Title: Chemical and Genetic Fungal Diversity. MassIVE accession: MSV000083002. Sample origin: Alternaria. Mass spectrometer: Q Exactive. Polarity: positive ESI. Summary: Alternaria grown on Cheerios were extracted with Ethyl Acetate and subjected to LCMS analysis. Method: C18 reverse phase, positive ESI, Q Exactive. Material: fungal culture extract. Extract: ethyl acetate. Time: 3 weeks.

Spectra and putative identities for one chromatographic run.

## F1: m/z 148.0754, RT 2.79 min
55.0181 (10, C3H3O+ (loss of C6H7N)), 79.0542 (3), 91.0541 (7, C7H7+ (loss of C2H3NO)), 93.0697 (8, C7H9+ (loss of C2HNO)), 103.0541 (8, C8H7+ (loss of CH3NO)), 105.0333 (5, C7H5O+ (loss of C2H5N)), 105.0698 (3), 106.0650 (16, C7H8N+ (loss of C2H2O)), 107.0853 (4), 119.0852 (3), 120.0806 (10, C8H10N+ (loss of CO)), 121.0283 (5), 121.0647 (10, C8H9O+ (loss of HCN)), 121.1009 (3), 130.0649 (100, C9H8N+ (loss of H2O)), 131.0491 (5, C9H7O+ (loss of NH3)), 131.0684 (7), 148.0754 (94, C9H10NO+ precursor)
What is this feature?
Composition C9H10NO+; not identified further. Possibly formed in the source.

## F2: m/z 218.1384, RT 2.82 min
69.0699 (4), 86.0963 (100, C5H12N+), 87.0439 (12, C4H7O2+), 130.0860 (5, C6H12NO2+ (loss of C4H8O2)), 132.1017 (41, C6H14NO2+ (loss of C4H6O2)), 150.0772 (9), 154.1222 (5, C9H16NO+ (loss of CH2O2 + H2O)), 158.0597 (6), 159.0923 (5), 160.0755 (7), 164.0227 (7), 172.0754 (11), 172.1329 (65, C9H18NO2+ (loss of CH2O2)), 176.9716 (9), 183.1014 (4, C10H15O3+ (loss of H2O + NH3)), 194.9820 (4), 200.1277 (5, C10H18NO3+ (loss of H2O)), 218.1387 (12, C10H20NO4+ precursor)
What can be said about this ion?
Level 3: related to the [M+H]+ ion of 3-hydroxybutyroyl 2-aminopentanoic acid, CCCC(NC(=O)CC(C)O)C(=O)O, with +CH2 (+14.0157 Da). So [M+H]+ of C10H19NO4. The scaffold is a hypothesis.

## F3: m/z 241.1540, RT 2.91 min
86.0599 (5, C4H8NO+), 128.1069 (3, C7H14NO+), 139.0751 (3, C8H11O2+), 151.0722 (2), 153.0544 (4, C8H9O3+ (loss of C4H12N2)), 153.0907 (8, C9H13O2+ (loss of C3H8N2O)), 163.0749 (3, C10H11O2+ (loss of C2H10N2O)), 167.0699 (3, C9H11O3+ (loss of C3H10N2)), 181.0856 (11, C10H13O3+ (loss of C2H8N2)), 184.0836 (3, C8H12N2O3+•), 196.1329 (23, C11H18NO2+ (loss of CH3NO)), 197.1644 (4, C11H21N2O+ (loss of CO2)), 198.1120 (22, C10H16NO3+ (loss of C2H5N)), 199.1155 (11), 213.1593 (10, C11H21N2O2+ (loss of CO)), 223.0973 (3), 224.1275 (5, C12H18NO3+ (loss of NH3)), 241.1542 (100, C12H21N2O3+ precursor)
Identity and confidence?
C12H21N2O3+; most likely C12H20N2O3 as [M+H]+. No structure assigned. Class: Carboxylic acids and derivatives.

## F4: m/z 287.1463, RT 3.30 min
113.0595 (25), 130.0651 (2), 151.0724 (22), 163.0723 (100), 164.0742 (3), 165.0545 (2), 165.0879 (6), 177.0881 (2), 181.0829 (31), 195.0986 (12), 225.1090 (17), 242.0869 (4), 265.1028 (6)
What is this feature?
No annotation.

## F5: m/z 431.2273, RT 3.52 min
58.0653 (100, C3H8N+), 84.0806 (18, C5H10N+), 115.0864 (19, C5H11N2O+), 132.0806 (14, C9H10N+), 143.0813 (33, C6H11N2O2+), 169.1332 (11, C9H17N2O+), 189.1019 (16, C11H13N2O+), 215.1386 (15, C10H19N2O3+), 216.1246 (16, C13H16N2O+•), 217.0972 (16, C12H13N2O2+), 226.0978 (16, C13H12N3O+), 254.1167 (28, C16H16NO2+), 283.1435 (16, C17H19N2O2+), 302.1493 (17, C16H20N3O3+), 310.1544 (22, C18H20N3O2+), 311.1352 (11, C13H19N4O5+), 328.1647 (12, C18H22N3O3+), 413.2177 (26, C22H29N4O4+ (loss of H2O))
Annotation?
C22H31N4O5+; most likely C22H30N4O5 as [M+H]+. No structure assigned. Class: Carboxylic acids and derivatives.
Chance of each structure for C22H30N4O5 [M+H]+: CC1C(=O)NC(CC(C)(C)O)C(=O)N(C)C(=Cc2ccccc2)C(=O)NCC(=O)N1C (in silico), p=13%; something else, p=87%

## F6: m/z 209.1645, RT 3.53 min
145.1009 (1), 149.0957 (2, C10H13O+ (loss of C2H8N2)), 149.1071 (3, C9H13N2+ (loss of C3H8O)), 151.0387 (2), 152.1305 (1), 155.0355 (1), 163.0747 (1), 163.1112 (2), 163.1228 (1), 165.1383 (45, C10H17N2+ (loss of C2H4O)), 166.1419 (2), 167.0699 (1), 177.1018 (2), 191.0702 (2), 191.1063 (2), 191.1540 (32, C12H19N2+ (loss of H2O)), 192.1572 (2), 209.1644 (100, C12H21N2O+ precursor)
Best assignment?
Composition C12H21N2O+; not identified further.

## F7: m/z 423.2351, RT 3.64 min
72.0807 (2), 86.0963 (1), 89.0595 (1, C4H9O2+), 95.0488 (1, C6H7O+), 123.0438 (4, C7H7O2+), 151.0386 (1, C8H7O3+), 167.0313 (2, C6H8NaO4+), 221.0921 (1), 230.1382 (2), 261.1823 (12, C15H26NaO2+), 262.1855 (1), 263.1615 (6, C14H24NaO3+), 378.2014 (2, C19H31NaO6+•), 387.2143 (3), 404.2126 (3), 405.2241 (14, C21H34NaO6+ (loss of H2O)), 406.2265 (2), 423.2351 (100, C21H36NaO7+ precursor)
Which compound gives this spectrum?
C21H36NaO7+; most likely C21H36O7 as [M+Na]+. No structure assigned.

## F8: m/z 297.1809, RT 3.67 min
81.0698 (5, C6H9+), 82.0650 (5, C5H8N+), 95.0854 (5, C7H11+), 100.0755 (23, C5H10NO+), 101.0596 (6, C5H9O2+), 138.0911 (4, C8H12NO+), 166.0860 (17, C9H12NO2+), 180.1016 (9, C10H14NO2+), 184.0967 (5, C9H14NO3+), 234.1487 (8, C14H20NO2+ (loss of CH5NO2)), 237.1594 (15, C13H21N2O2+ (loss of C2H4O2)), 240.1102 (4, C11H16N2O4+•), 252.1589 (8, C14H22NO3+ (loss of CH3NO)), 261.1613 (4), 269.1853 (7, C14H25N2O3+ (loss of CO)), 279.1705 (13, C15H23N2O3+ (loss of H2O)), 279.2309 (4), 297.1818 (100, C15H25N2O4+ precursor)
Identity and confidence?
C15H25N2O4+ fits the precursor and fragments; [M+H]+ of C15H24N2O4. Structure not assigned.

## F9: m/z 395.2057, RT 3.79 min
93.0696 (14, C7H9+), 95.0854 (17, C7H11+), 107.0854 (20, C8H11+), 109.1011 (21, C8H13+), 119.0853 (14, C9H11+), 121.1009 (16, C9H13+), 123.0439 (21, C7H7O2+), 125.0959 (15, C8H13O+), 133.1010 (24, C10H13+), 145.1008 (16, C11H13+), 151.0751 (14, C9H11O2+), 151.1114 (24, C10H15O+), 153.0544 (23, C8H9O3+), 179.0700 (25, C10H11O3+), 197.0805 (100, C10H13O4+), 359.2235 (17), 376.1843 (16), 377.1941 (13, C21H29O6+ (loss of H2O))
Which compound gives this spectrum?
C21H31O7+; most likely C21H30O7 as [M+H]+. No structure assigned.

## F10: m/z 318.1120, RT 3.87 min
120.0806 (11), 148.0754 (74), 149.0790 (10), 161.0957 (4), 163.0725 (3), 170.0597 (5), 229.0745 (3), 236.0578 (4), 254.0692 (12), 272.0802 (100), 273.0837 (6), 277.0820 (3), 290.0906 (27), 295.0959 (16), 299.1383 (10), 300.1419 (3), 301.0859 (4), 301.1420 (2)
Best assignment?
No confident match or formula.

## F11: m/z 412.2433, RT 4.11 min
58.0653 (15, C3H8N+), 86.0962 (9, C5H12N+), 132.1017 (6, C6H14NO2+), 156.1018 (5, C8H14NO2+), 158.1173 (7, C8H16NO2+), 169.1332 (6, C9H17N2O+), 198.1122 (7, C10H16NO3+), 209.1281 (11, C11H17N2O2+), 211.1438 (18, C11H19N2O2+), 215.1389 (6, C10H19N2O3+), 237.1236 (6, C12H17N2O3+), 253.1543 (35, C13H21N2O3+), 257.1491 (100, C12H21N2O4+), 258.1526 (8), 265.1906 (46, C15H25N2O2+), 281.1491 (15, C14H21N2O4+), 293.1855 (9, C16H25N2O3+), 412.2414 (10, C20H34N3O6+ precursor)
Best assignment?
C20H34N3O6+ fits the precursor and fragments; [M+H]+ of C20H33N3O6. Structure not assigned.

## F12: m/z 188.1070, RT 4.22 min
57.0700 (3), 70.0651 (2), 79.0541 (3), 81.0698 (2), 82.0650 (14, C5H8N+), 91.0540 (5, C7H7+ (loss of C5H7NO)), 105.0697 (90, C8H9+ (loss of C4H5NO)), 106.0730 (5), 107.0490 (6, C7H7O+ (loss of C5H7N)), 129.0696 (2), 131.0853 (2), 143.0852 (4, C11H11+ (loss of CH3NO)), 145.1008 (3), 146.0596 (2), 159.0802 (4, C11H11O+ (loss of CH3N)), 160.1116 (5, C11H14N+ (loss of CO)), 170.0960 (22, C12H12N+ (loss of H2O)), 188.1066 (100, C12H14NO+ precursor)
Which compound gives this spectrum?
Composition C12H14NO+; not identified further.

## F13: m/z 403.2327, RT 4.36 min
86.0962 (4, C5H12N+), 101.0708 (6, C4H9N2O+), 129.0656 (42, C5H9N2O2+), 134.0962 (100, C9H12N+), 135.0996 (5), 157.1332 (3), 180.1015 (3), 191.1177 (2), 196.1441 (4, C10H18N3O+), 218.1001 (2), 219.1126 (10, C12H15N2O2+), 224.1389 (9, C11H18N3O2+), 242.1494 (4), 290.1494 (16, C15H20N3O3+), 315.1687 (2), 362.0685 (2), 375.2379 (2)
Best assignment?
C21H31N4O4+; most likely C21H30N4O4 as [M+H]+. No structure assigned. Class: Carboxylic acids and derivatives.

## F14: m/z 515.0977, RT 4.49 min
161.0594 (4, C10H9O2+), 187.0387 (4, C11H7O3+), 189.0543 (7, C11H9O3+), 190.0621 (2, C11H10O3+•), 191.0700 (3), 203.0337 (4, C11H7O4+), 229.0492 (4, C13H9O4+), 243.0646 (3, C14H11O4+), 257.0440 (15, C14H9O5+), 258.0515 (13, C14H10O5+•), 259.0591 (4, C14H11O5+), 273.0390 (2, C14H9O6+), 297.0387 (4, C16H9O6+), 325.0335 (4, C17H9O7+), 362.0772 (5, C21H14O6+•), 447.1066 (5), 453.0956 (2, C27H17O7+ (loss of CH2O3)), 515.0964 (100, C28H19O10+ precursor)
Annotation?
Composition C28H19O10+; not identified further.

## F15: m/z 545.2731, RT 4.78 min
85.0647 (34, C5H9O+), 95.0853 (17, C7H11+), 97.0646 (17, C6H9O+), 109.0647 (17, C7H9O+), 113.0594 (23, C6H9O2+), 123.0803 (23, C8H11O+), 173.0958 (18, C12H13O+), 281.1531 (36, C19H21O2+), 293.1895 (23, C21H25O+), 299.1634 (20, C19H23O3+), 309.1843 (26, C21H25O2+), 311.2003 (23, C21H27O2+), 365.2097 (28, C24H29O3+), 405.2414 (32, C27H33O3+), 423.2516 (34, C27H35O4+), 469.2210 (67, C27H33O7+ (loss of C3H8O2)), 527.2607 (25), 545.2707 (100, C30H41O9+ precursor)
Annotation?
Composition C30H41O9+; not identified further.

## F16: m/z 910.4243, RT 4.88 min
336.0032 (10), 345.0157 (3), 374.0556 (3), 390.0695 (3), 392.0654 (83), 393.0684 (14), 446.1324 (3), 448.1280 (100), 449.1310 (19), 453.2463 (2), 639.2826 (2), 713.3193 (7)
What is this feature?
Unknown.

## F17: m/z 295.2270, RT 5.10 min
67.0542 (36, C5H7+), 69.0698 (17, C5H9+), 71.0855 (16, C5H11+), 81.0697 (44, C6H9+), 83.0853 (39, C6H11+), 93.0697 (25, C7H9+), 95.0853 (28, C7H11+), 99.0803 (19, C6H11O+), 107.0853 (20, C8H11+), 109.1010 (20, C8H13+), 111.0802 (17, C7H11O+), 121.1009 (22, C9H13+), 135.1167 (20, C10H15+), 161.1320 (18, C12H17+), 175.0964 (23), 253.9979 (22), 259.2053 (16, C18H27O+ (loss of 2 H2O)), 277.2157 (100, C18H29O2+ (loss of H2O))
Annotation?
C18H30O3, [M+H]+: FA 18:3;O or an isomer (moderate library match). The places of the oxygens and of any double bond are not determined.

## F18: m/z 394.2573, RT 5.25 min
69.0698 (13, C5H9+), 81.0698 (18, C6H9+), 93.0697 (12, C7H9+), 95.0854 (20, C7H11+), 97.0646 (16, C6H9O+), 107.0852 (14, C8H11+), 109.1010 (33, C8H13+), 121.1008 (12, C9H13+), 135.0438 (16, C8H7O2+), 135.1167 (20, C10H15+), 151.0386 (22, C8H7O3+), 203.1062 (14, C13H15O2+), 323.1995 (14, C22H27O2+ (loss of H9NO3)), 337.0035 (12), 338.0075 (23), 341.2101 (100, C22H29O3+ (loss of 2 H2O + NH3)), 342.2131 (16), 347.0202 (16)
Best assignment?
C22H36NO5+; most likely C22H32O5 as [M+NH4]+. No structure assigned.

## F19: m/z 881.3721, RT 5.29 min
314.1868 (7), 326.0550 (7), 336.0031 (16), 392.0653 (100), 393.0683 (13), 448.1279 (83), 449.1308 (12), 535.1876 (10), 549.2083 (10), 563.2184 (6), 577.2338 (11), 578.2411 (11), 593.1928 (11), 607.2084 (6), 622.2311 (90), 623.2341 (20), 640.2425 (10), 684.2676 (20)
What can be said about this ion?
No confident match or formula.

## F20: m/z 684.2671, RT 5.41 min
285.0286 (11), 314.1869 (13, C15H25FN3O3+), 326.0548 (13), 394.0441 (13, C16H11FN2O9+•), 425.1267 (14, C23H20FNO6+•), 469.1527 (21), 534.1920 (8), 535.1868 (16), 549.2117 (18), 563.2171 (8, C31H32FN2O7+), 576.2258 (10), 577.2333 (16, C32H34FN2O7+), 578.2416 (11), 593.1919 (15, C31H30FN2O9+ (loss of C2H9N3O)), 604.2202 (26, C31H31FN5O7+ (loss of C2H8O3)), 622.2312 (100), 623.2355 (27), 666.2579 (21, C33H37FN5O9+ (loss of H2O))
What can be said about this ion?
Formula C33H38FN5O10 ([M+H]+), rings plus double bonds: 17. No structure assigned.

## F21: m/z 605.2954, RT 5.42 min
70.0650 (100, C4H8N+), 116.0703 (43, C5H10NO2+), 120.0805 (12, C8H10N+), 147.0436 (6, C9H7O2+), 169.1331 (51, C9H17N2O+), 172.1115 (7, C12H14N+), 197.1280 (22, C10H17N2O2+), 213.1228 (11, C10H17N2O3+), 266.1169 (10, C17H16NO2+), 312.1223 (5, C18H18NO4+), 312.1906 (6, C15H26N3O4+), 381.1797 (20, C22H25N2O4+), 391.1641 (6, C23H23N2O4+), 409.1745 (34, C23H25N2O5+), 478.2323 (6, C27H32N3O5+), 508.2430 (6, C28H34N3O6+ (loss of C5H7NO)), 577.3001 (21, C32H41N4O6+ (loss of CO)), 605.2946 (28, C33H41N4O7+ precursor)
Best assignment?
C33H41N4O7+; most likely C33H40N4O7 as [M+H]+. No structure assigned. Class: Peptidomimetics.

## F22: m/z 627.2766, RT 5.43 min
138.0522 (3, C5H9NNaO2+), 237.1203 (3, C10H18N2NaO3+), 295.1044 (4, C15H16N2NaO3+), 334.1075 (2, C20H16NO4+), 334.1725 (6, C15H25N3NaO4+), 348.1667 (2, C19H23N3NaO2+), 394.1723 (7, C20H25N3NaO4+), 431.1562 (5), 484.2187 (6, C27H31N3NaO4+), 485.2214 (1), 491.2251 (11, C25H32N4NaO5+), 492.2287 (2), 502.2309 (1), 530.2249 (5, C28H33N3NaO6+ (loss of C5H7NO)), 531.2278 (1), 599.2822 (5, C32H40N4NaO6+ (loss of CO)), 600.2838 (1), 627.2763 (100, C33H40N4NaO7+ precursor)
Annotation?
C33H40N4NaO7+; most likely C33H40N4O7 as [M+Na]+. No structure assigned. Class: Peptidomimetics. Another ion of the same compound would help confirm this.

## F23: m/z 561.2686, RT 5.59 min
70.0650 (100, C4H8N+), 116.0703 (13, C5H10NO2+), 120.0805 (12, C8H10N+), 141.1019 (17, C7H13N2O+), 169.0967 (23, C8H13N2O2+), 169.1331 (8, C9H17N2O+), 172.1116 (15, C12H14N+), 217.1330 (10, C13H17N2O+), 243.1486 (7, C15H19N2O+), 245.1279 (8, C14H17N2O2+), 263.1378 (7, C14H19N2O3+), 284.1597 (10, C13H22N3O4+), 365.1845 (19, C22H25N2O3+), 375.1690 (7, C23H23N2O3+), 393.1793 (26, C23H25N2O4+), 464.2165 (10, C26H30N3O5+ (loss of C5H7NO)), 533.2747 (18, C30H37N4O5+ (loss of CO)), 561.2666 (23, C31H37N4O6+ precursor)
Identity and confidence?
C31H37N4O6+; most likely C31H36N4O6 as [M+H]+. No structure assigned. Class: Peptidomimetics.
Chance of each structure for C31H36N4O6 [M+H]+: CC1NC(=O)C2CCCN2C(=O)C(Cc2ccccc2)NC(=O)C(Cc2ccccc2)OC(=O)C2CCCN2C1=O (in silico), p=18%; something else, p=82%

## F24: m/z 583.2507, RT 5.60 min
114.0548 (2, C5H8NO2+), 175.1074 (3, C7H15N2O3+), 182.1171 (4, C10H16NO2+), 209.0892 (3, C8H14N2NaO3+), 272.0799 (4), 295.1041 (4), 306.1416 (7, C13H21N3NaO4+), 318.1089 (2), 366.1412 (10, C18H21N3NaO4+), 415.1617 (4), 435.2415 (2, C30H31N2O+), 440.1930 (3, C25H27N3NaO3+), 463.1938 (13, C23H28N4NaO5+), 464.1969 (2), 486.1985 (6, C26H29N3NaO5+ (loss of C5H7NO)), 555.2563 (7, C30H36N4NaO5+ (loss of CO)), 556.2595 (1), 583.2495 (100, C31H36N4NaO6+ precursor)
Which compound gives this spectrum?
C31H36N4NaO6+; most likely C31H36N4O6 as [M+Na]+. No structure assigned. Another ion of the same compound would help confirm this.

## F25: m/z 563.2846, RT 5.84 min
70.0650 (100, C4H8N+), 120.0805 (12, C8H10N+), 169.1331 (55, C9H17N2O+), 172.1116 (18, C12H14N+), 197.1280 (22, C10H17N2O2+), 268.1328 (14, C17H18NO2+), 268.1650 (11, C13H22N3O3+), 286.1755 (11, C13H24N3O4+), 296.1271 (8, C18H18NO3+), 365.1848 (8, C22H25N2O3+), 367.1641 (9, C21H23N2O4+), 393.1796 (19, C23H25N2O4+), 421.2111 (9, C25H29N2O4+), 436.2218 (12, C25H30N3O4+), 464.2108 (8), 492.2483 (8, C28H34N3O5+ (loss of C3H5NO)), 535.2904 (22, C30H39N4O5+ (loss of CO)), 563.2844 (11, C31H39N4O6+ precursor)
Annotation?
C31H39N4O6+; most likely C31H38N4O6 as [M+H]+. No structure assigned. Class: Peptidomimetics.
Chance of each structure for C31H38N4O6 [M+H]+: CC1NC(=O)C(C(C)C)NC(=O)C2CCCN2C(=O)C(Cc2ccccc2)NC(=O)C(Cc2ccccc2)OC1=O (in silico), p=19%; something else, p=81%

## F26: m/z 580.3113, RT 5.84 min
70.0651 (100, C4H8N+), 98.0963 (9, C6H12N+), 120.0804 (9, C8H10N+), 169.1331 (76, C9H17N2O+), 172.1117 (21, C12H14N+), 197.1281 (32, C10H17N2O2+), 268.1329 (12, C17H18NO2+), 268.1651 (18, C13H22N3O3+), 271.1803 (7, C17H23N2O+), 286.1754 (17, C13H24N3O4+), 339.1693 (8, C20H23N2O3+), 393.1797 (19, C23H25N2O4+), 421.2115 (14, C25H29N2O4+), 436.2220 (12, C25H30N3O4+), 492.2480 (23, C28H34N3O5+ (loss of C3H8N2O)), 535.2904 (32, C30H39N4O5+ (loss of CH3NO)), 563.2850 (45, C31H39N4O6+ (loss of NH3)), 564.2882 (8)
Which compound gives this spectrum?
C31H42N5O6+; most likely C31H38N4O6 as [M+NH4]+. No structure assigned. Class: Peptidomimetics.
Chance of each structure for C31H38N4O6 [M+NH4]+: CC1NC(=O)C(C(C)C)NC(=O)C2CCCN2C(=O)C(Cc2ccccc2)NC(=O)C(Cc2ccccc2)OC1=O (in silico), p=18%; something else, p=82%

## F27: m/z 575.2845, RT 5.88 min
70.0651 (100, C4H8N+), 116.0703 (10, C5H10NO2+), 120.0805 (11, C8H10N+), 155.1175 (28, C8H15N2O+), 172.1116 (9, C12H14N+), 183.1125 (20, C9H15N2O2+), 213.1228 (6, C10H17N2O3+), 246.1117 (5, C14H16NO3+), 257.1643 (5, C16H21N2O+), 263.1385 (6, C14H19N2O3+), 268.1327 (5, C17H18NO2+), 298.1755 (6, C14H24N3O4+), 365.1848 (25, C22H25N2O3+), 375.1692 (7, C23H23N2O3+), 393.1797 (30, C23H25N2O4+), 478.2322 (8, C27H32N3O5+ (loss of C5H7NO)), 547.2903 (19, C31H39N4O5+ (loss of CO)), 575.2841 (22, C32H39N4O6+ precursor)
Best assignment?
C32H39N4O6+; most likely C32H38N4O6 as [M+H]+. No structure assigned. Class: Peptidomimetics.

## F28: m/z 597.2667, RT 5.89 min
58.0653 (5, C3H8N+), 100.1118 (3, C6H14N+), 114.0547 (7, C5H8NO2+), 157.0967 (5, C7H13N2O2+), 175.1073 (18, C7H15N2O3+), 182.1171 (26, C10H16NO2+), 223.1047 (3, C9H16N2NaO3+), 295.1045 (4, C15H16N2NaO3+), 295.2007 (6, C16H27N2O3+), 320.1571 (7, C14H23N3NaO4+), 380.1568 (10, C19H23N3NaO4+), 415.1613 (4), 454.2088 (3, C26H29N3NaO3+), 469.3006 (9), 477.2092 (13, C24H30N4NaO5+), 500.2141 (5, C27H31N3NaO5+ (loss of C5H7NO)), 569.2715 (7, C31H38N4NaO5+ (loss of CO)), 597.2654 (100, C32H38N4NaO6+ precursor)
What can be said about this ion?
C32H38N4NaO6+; most likely C32H38N4O6 as [M+Na]+. No structure assigned. Another ion of the same compound would help confirm this.

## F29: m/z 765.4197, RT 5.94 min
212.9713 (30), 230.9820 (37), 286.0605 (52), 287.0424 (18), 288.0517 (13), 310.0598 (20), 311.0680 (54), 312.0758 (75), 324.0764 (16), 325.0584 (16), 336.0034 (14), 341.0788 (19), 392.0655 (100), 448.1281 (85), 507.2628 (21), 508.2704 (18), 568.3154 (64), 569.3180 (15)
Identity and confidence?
Unassigned.
